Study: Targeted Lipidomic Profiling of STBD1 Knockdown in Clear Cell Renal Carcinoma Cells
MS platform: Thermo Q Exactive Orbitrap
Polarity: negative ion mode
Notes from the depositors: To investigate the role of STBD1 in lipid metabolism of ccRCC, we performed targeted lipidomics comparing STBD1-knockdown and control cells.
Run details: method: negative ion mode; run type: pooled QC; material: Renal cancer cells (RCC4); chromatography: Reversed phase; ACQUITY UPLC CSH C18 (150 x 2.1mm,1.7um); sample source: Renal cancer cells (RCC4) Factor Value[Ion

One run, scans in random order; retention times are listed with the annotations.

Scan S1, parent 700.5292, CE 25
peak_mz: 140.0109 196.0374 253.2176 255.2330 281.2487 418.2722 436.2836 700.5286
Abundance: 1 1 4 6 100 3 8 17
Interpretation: The ion is C39H75NO7P-. Class: Glycerophospholipids. Elutes at 10.4 min.
Fragment ions: 700.5286 precursor; 436.2836 C21H43NO6P-; 281.2487 C18H33O2-; 255.2330 C16H31O2-

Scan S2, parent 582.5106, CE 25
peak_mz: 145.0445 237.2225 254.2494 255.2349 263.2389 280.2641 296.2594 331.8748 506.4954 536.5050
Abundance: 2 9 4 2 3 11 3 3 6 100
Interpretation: The ion is C35H68NO5-. Elutes at 9.5 min.
Fragment ions: 536.5050 C34H66NO3- (loss of CH2O2); 506.4954 C33H64NO2- (loss of C2H4O3); 280.2641 C18H34NO-; 254.2494 C16H32NO-; 237.2225 C16H29O-

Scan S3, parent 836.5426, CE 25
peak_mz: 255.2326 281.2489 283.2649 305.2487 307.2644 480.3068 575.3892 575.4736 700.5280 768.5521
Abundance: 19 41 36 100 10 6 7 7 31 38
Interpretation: Lipid PE 38:3 (C43H80NO8P, [M-H+HCOONa]-); chains and positions are not fixed. Another ion of the same compound would help confirm this. Elutes at 10.3 min.
Fragment ions: 480.3068 C21H48NNaO7P-; 307.2644 C20H35O2-; 305.2487 C20H33O2-; 283.2649 C18H35O2-; 281.2489 C18H33O2-; 255.2326 C16H31O2-

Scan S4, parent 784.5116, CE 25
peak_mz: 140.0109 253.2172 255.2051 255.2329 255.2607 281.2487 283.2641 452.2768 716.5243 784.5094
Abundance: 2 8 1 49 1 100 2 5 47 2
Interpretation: Lipid PE 34:1 (C39H76NO8P, [M-H+HCOONa]-); chains and positions are not fixed. Another ion of the same compound would help confirm this. Elutes at 9.7 min.
Fragment ions: 784.5094 precursor; 716.5243 C39H75NO8P- (loss of CHNaO2); 452.2768 C19H44NNaO7P-; 281.2487 C18H33O2-; 255.2329 C16H31O2-; 253.2172 C16H29O2-

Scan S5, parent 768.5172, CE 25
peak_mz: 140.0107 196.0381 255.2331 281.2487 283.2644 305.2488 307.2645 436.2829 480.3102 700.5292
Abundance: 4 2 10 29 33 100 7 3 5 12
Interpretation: Lipid PE O-34:2 (C39H76NO7P, [M-H+HCOONa]-); chains and positions are not fixed. Another ion of the same compound would help confirm this. Elutes at 10.3 min.
Fragment ions: 700.5292 C39H75NO7P- (loss of CHNaO2); 480.3102 C23H47NO7P-; 307.2645 C20H35O2-; 305.2488 C20H33O2-; 283.2644 C18H35O2-; 281.2487 C18H33O2-; 255.2331 C16H31O2-

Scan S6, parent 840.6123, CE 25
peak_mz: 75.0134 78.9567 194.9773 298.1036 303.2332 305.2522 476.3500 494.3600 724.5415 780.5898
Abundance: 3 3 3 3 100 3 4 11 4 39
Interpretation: The ion is C47H87NO9P-. Class: Glycerophospholipids. Elutes at 10.3 min.
Fragment ions: 780.5898 C45H83NO7P- (loss of C2H4O2); 494.3600 C25H53NO6P-; 476.3500 C25H51NO5P-; 303.2332 C20H31O2-

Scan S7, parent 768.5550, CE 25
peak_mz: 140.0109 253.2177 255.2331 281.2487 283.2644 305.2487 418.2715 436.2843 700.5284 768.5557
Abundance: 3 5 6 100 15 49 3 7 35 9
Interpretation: C43H79NO8P-; most likely C43H80NO8P as [M-H]-. No structure assigned. Elutes at 10.4 min.
Fragment ions: 768.5557 precursor; 700.5284 C39H75NO7P- (loss of C4H4O); 436.2843 C21H43NO6P-; 305.2487 C20H33O2-; 283.2644 C18H35O2-; 281.2487 C18H33O2-; 255.2331 C16H31O2-; 253.2177 C16H29O2-

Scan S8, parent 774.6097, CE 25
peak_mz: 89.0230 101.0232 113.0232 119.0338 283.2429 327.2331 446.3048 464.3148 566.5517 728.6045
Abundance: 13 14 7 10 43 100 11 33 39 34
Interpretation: The ion is C43H84NO10-. Class: Sphingolipids. Elutes at 10.1 min.
Fragment ions: 728.6045 C42H82NO8- (loss of CH2O2); 566.5517 C36H72NO3-; 327.2331 C22H31O2-; 283.2429 C21H31-

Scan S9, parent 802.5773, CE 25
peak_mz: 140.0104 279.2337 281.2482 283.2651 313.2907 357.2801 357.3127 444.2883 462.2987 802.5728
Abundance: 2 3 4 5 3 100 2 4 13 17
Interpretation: C47H81NO7P-; most likely C47H82NO7P as [M-H]-. No structure assigned. Elutes at 10.3 min.
Fragment ions: 802.5728 precursor; 462.2987 C23H45NO6P-; 444.2883 C23H43NO5P-; 357.2801 C24H37O2-; 283.2651 C18H35O2-; 281.2482 C18H33O2-

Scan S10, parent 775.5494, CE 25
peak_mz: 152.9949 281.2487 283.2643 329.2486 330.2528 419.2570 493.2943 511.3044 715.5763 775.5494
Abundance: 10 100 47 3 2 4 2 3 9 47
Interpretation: Lipid: PG 18:0_18:1 (C42H81O10P, [M-H]-). Elutes at 9.5 min.
Fragment ions: 775.5494 precursor; 419.2570 C21H40O6P-; 283.2643 C18H35O2-; 281.2487 C18H33O2-; 152.9949 C3H6O5P-

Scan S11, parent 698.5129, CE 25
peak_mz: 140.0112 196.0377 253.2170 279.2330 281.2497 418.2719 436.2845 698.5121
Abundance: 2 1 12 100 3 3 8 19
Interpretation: C39H73NO7P-; most likely C39H74NO7P as [M-H]-. No structure assigned. Elutes at 9.4 min.
Fragment ions: 698.5121 precursor; 436.2845 C21H43NO6P-; 279.2330 C18H31O2-; 253.2170 C16H29O2-

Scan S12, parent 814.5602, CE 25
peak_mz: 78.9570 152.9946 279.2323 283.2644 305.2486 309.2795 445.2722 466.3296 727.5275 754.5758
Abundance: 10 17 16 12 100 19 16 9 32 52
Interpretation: Lipid PS 38:2 (C44H82NO10P, [M-H]-); chains and positions are not fixed. Elutes at 9.6 min.
Fragment ions: 727.5275 C41H76O8P- (loss of C3H5NO2); 466.3296 C23H49NO6P-; 445.2722 C23H42O6P-; 309.2795 C20H37O2-; 305.2486 C20H33O2-; 283.2644 C18H35O2-; 279.2323 C18H31O2-

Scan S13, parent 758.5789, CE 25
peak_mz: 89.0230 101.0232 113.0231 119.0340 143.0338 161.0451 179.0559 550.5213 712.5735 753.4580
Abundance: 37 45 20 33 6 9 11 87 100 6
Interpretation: The ion is C42H80NO10-. Elutes at 9.1 min.
Fragment ions: 712.5735 C41H78NO8- (loss of CH2O2); 550.5213 C35H68NO3-; 179.0559 C6H11O6-; 161.0451 C6H9O5-; 119.0340 C4H7O4-

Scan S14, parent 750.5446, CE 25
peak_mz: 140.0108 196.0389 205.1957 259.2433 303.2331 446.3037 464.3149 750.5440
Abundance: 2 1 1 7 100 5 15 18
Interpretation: The ion is C43H77NO7P-. Elutes at 10.4 min.
Fragment ions: 750.5440 precursor; 464.3149 C23H47NO6P-; 446.3037 C23H45NO5P-; 303.2331 C20H31O2-; 259.2433 C19H31-

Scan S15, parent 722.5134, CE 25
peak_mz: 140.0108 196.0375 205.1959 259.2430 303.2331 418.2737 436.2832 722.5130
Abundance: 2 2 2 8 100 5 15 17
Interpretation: The ion is C41H73NO7P-. Elutes at 9.2 min.
Fragment ions: 722.5130 precursor; 436.2832 C21H43NO6P-; 418.2737 C21H41NO5P-; 303.2331 C20H31O2-; 259.2430 C19H31-

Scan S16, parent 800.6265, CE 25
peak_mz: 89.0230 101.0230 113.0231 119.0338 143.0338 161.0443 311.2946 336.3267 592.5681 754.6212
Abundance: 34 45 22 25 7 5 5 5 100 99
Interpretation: The ion is C45H86NO10-. Elutes at 10.9 min.
Fragment ions: 754.6212 C44H84NO8- (loss of CH2O2); 592.5681 C38H74NO3-; 336.3267 C22H42NO-; 311.2946 C20H39O2-

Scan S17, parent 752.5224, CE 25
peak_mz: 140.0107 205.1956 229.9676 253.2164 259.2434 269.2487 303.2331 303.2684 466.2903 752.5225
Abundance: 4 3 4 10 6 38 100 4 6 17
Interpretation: Head-group and chain ions give phosphatidylethanolamine: PE 17:0_20:4, C42H76NO8P, [M-H]-. Chain lengths come from the fragments; sn-positions and double-bond positions are open. Elutes at 9.3 min.
Fragment ions: 752.5225 precursor; 303.2331 C20H31O2-; 269.2487 C17H33O2-; 259.2434 C19H31-; 253.2164 C16H29O2-

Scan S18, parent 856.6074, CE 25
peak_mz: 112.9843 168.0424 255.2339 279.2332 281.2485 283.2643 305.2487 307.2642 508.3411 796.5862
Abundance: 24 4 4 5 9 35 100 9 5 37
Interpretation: phosphatidylcholine; PC 18:0_20:3; C46H86NO8P; [M+HCOO]-. Chain lengths come from the fragments; sn-positions and double-bond positions are open. Elutes at 10.1 min.
Fragment ions: 796.5862 C45H83NO8P- (loss of C2H4O2); 508.3411 C25H51NO7P-; 307.2642 C20H35O2-; 305.2487 C20H33O2-; 283.2643 C18H35O2-; 281.2485 C18H33O2-; 279.2332 C18H31O2-

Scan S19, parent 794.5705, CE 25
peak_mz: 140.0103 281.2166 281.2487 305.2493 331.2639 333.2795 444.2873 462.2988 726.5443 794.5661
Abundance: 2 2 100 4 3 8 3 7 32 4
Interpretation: C45H81NO8P-; most likely C45H82NO8P as [M-H]-. No structure assigned. Class: Glycerophospholipids. Elutes at 10.4 min.
Fragment ions: 794.5661 precursor; 726.5443 C41H77NO7P- (loss of C4H4O); 462.2988 C23H45NO6P-; 333.2795 C22H37O2-; 305.2493 C20H33O2-; 281.2487 C18H33O2-

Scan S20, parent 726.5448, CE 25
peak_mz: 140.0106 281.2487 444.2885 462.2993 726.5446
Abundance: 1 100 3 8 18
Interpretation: Lipid PE O-36:3 (C41H78NO7P, [M-H]-); chains and positions are not fixed. Elutes at 10.4 min.
Fragment ions: 726.5446 precursor; 462.2993 C23H45NO6P-; 281.2487 C18H33O2-

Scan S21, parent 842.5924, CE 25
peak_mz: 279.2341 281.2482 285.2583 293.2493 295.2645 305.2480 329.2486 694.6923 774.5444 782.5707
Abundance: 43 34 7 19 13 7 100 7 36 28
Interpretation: Level 3: PC 37:3 | C45H84NO8P | [M+HCOO]-. Elutes at 9.3 min.
Fragment ions: 782.5707 C44H81NO8P- (loss of C2H4O2); 774.5444 C45H77NO7P- (loss of CH8O3); 329.2486 C22H33O2-; 305.2480 C20H33O2-; 295.2645 C19H35O2-; 293.2493 C19H33O2-; 285.2583 C21H33-; 281.2482 C18H33O2-

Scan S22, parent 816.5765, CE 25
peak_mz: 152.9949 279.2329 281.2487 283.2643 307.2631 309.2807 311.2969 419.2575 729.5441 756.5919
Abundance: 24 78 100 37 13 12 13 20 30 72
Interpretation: C44H83NO10P-; most likely C44H84NO10P as [M-H]-. No structure assigned. Elutes at 10.5 min.
Fragment ions: 729.5441 C41H78O8P- (loss of C3H5NO2); 419.2575 C21H40O6P-; 309.2807 C20H37O2-; 283.2643 C18H35O2-; 281.2487 C18H33O2-; 279.2329 C18H31O2-; 152.9949 C3H6O5P-

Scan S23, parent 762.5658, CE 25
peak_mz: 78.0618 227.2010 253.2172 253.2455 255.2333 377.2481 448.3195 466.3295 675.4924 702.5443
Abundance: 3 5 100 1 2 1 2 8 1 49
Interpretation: The ion is C41H81NO9P-. Elutes at 9.2 min.
Fragment ions: 702.5443 C39H77NO7P- (loss of C2H4O2); 466.3295 C23H49NO6P-; 253.2172 C16H29O2-; 227.2010 C14H27O2-

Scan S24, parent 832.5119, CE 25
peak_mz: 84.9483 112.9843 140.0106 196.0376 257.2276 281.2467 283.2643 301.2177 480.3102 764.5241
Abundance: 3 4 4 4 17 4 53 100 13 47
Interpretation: Lipid PE 38:5 (C43H76NO8P, [M-H+HCOONa]-); chains and positions are not fixed. Another ion of the same compound would help confirm this. Elutes at 9.1 min.
Fragment ions: 764.5241 C43H75NO8P- (loss of CHNaO2); 301.2177 C20H29O2-; 283.2643 C18H35O2-; 257.2276 C19H29-

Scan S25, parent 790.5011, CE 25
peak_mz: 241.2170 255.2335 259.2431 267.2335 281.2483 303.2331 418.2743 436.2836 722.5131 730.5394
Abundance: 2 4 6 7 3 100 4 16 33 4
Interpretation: Lipid PE O-36:5 (C41H74NO7P, [M-H+HCOONa]-); chains and positions are not fixed. Another ion of the same compound would help confirm this. Elutes at 9.2 min.
Fragment ions: 722.5131 C41H73NO7P- (loss of CHNaO2); 303.2331 C20H31O2-; 267.2335 C17H31O2-; 259.2431 C19H31-

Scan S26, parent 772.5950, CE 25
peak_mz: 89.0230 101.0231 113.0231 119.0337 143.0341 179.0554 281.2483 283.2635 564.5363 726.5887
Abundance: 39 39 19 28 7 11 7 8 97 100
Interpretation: The ion is C43H82NO10-. Elutes at 9.7 min.
Fragment ions: 726.5887 C42H80NO8- (loss of CH2O2); 564.5363 C36H70NO3-; 283.2635 C18H35O2-; 281.2483 C18H33O2-; 179.0554 C6H11O6-; 143.0341 C6H7O4-

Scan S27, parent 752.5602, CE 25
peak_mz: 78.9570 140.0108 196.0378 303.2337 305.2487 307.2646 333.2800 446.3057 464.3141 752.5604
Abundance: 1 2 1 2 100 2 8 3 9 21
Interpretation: C43H79NO7P-; most likely C43H80NO7P as [M-H]-. No structure assigned. Elutes at 10.9 min.
Fragment ions: 752.5604 precursor; 464.3141 C23H47NO6P-; 333.2800 C22H37O2-; 305.2487 C20H33O2-

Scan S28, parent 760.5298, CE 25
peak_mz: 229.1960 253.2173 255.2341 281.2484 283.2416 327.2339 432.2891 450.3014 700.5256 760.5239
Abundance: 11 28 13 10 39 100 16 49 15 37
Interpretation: C44H75NO7P-; most likely C44H76NO7P as [M-H]-. No structure assigned. Elutes at 9.3 min.
Fragment ions: 760.5239 precursor; 450.3014 C29H40NO3-; 432.2891 C22H43NO5P-; 281.2484 C18H33O2-; 253.2173 C16H29O2-; 229.1960 C17H25-

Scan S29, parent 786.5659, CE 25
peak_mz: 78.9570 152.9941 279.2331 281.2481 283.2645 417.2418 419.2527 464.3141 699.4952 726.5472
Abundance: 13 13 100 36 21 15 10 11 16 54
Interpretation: Lipid PC O-34:3 (C42H80NO7P, [M+HCOO]-); chains and positions are not fixed. Elutes at 9.2 min.
Fragment ions: 699.4952 C39H72O8P- (loss of C4H9NO); 464.3141 C23H47NO6P-; 417.2418 C21H38O6P-; 283.2645 C18H35O2-; 281.2481 C18H33O2-; 279.2331 C18H31O2-

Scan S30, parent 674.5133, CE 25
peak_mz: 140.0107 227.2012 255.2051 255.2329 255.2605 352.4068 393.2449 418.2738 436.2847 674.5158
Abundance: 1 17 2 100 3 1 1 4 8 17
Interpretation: C37H73NO7P-; most likely C37H74NO7P as [M-H]-. No structure assigned. Elutes at 10.2 min.
Fragment ions: 674.5158 precursor; 255.2329 C16H31O2-; 227.2012 C14H27O2-

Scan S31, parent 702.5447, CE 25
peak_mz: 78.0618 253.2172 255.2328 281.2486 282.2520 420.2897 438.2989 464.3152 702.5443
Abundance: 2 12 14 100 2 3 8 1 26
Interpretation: The ion is C39H77NO7P-. Class: Glycerophospholipids. Elutes at 10.6 min.
Fragment ions: 702.5443 precursor; 438.2989 C21H45NO6P-; 281.2486 C18H33O2-; 255.2328 C16H31O2-; 253.2172 C16H29O2-

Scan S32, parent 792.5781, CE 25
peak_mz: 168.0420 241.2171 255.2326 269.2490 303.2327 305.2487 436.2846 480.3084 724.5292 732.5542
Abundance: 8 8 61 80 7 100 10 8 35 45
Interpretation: Head-group and chain ions give phosphatidylcholine: PC 16:0_17:0, C41H82NO8P, [M+HCOO]-. The spectrum gives chain length, not branching or attachment site. Elutes at 9.8 min.
Fragment ions: 732.5542 C40H79NO8P- (loss of C2H4O2); 724.5292 C41H75NO7P- (loss of CH8O3); 480.3084 C23H47NO7P-; 305.2487 C20H33O2-; 303.2327 C20H31O2-; 269.2490 C17H33O2-; 255.2326 C16H31O2-; 241.2171 C15H29O2-

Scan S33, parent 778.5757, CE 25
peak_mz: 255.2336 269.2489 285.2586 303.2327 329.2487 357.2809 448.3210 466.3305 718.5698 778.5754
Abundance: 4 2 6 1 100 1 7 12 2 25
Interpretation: C45H81NO7P-; most likely C45H82NO7P as [M-H]-. No structure assigned. Class: Glycerophospholipids. Elutes at 10.6 min.
Fragment ions: 778.5754 precursor; 466.3305 C23H49NO6P-; 448.3210 C23H47NO5P-; 329.2487 C22H33O2-; 285.2586 C21H33-; 255.2336 C16H31O2-

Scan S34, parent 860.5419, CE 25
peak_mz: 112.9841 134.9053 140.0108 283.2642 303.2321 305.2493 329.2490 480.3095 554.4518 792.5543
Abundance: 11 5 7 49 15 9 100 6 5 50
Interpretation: Lipid PE 40:5 (C45H80NO8P, [M-H+HCOONa]-); chains and positions are not fixed. Another ion of the same compound would help confirm this. Elutes at 9.9 min.
Fragment ions: 329.2490 C22H33O2-; 305.2493 C20H33O2-; 303.2321 C20H31O2-; 283.2642 C18H35O2-

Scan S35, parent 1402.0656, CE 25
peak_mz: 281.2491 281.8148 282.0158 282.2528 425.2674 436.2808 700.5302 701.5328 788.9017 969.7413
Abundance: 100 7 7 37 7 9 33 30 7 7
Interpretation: The ion is C78H151N2O14P2-. Another ion of the same compound would help confirm this. Elutes at 10.4 min.
Fragment ions: 969.7413 C51H107N2O10P2-; 425.2674 C20H42O7P-; 282.0158 C4H14NO9P2-; 281.2491 C18H33O2-
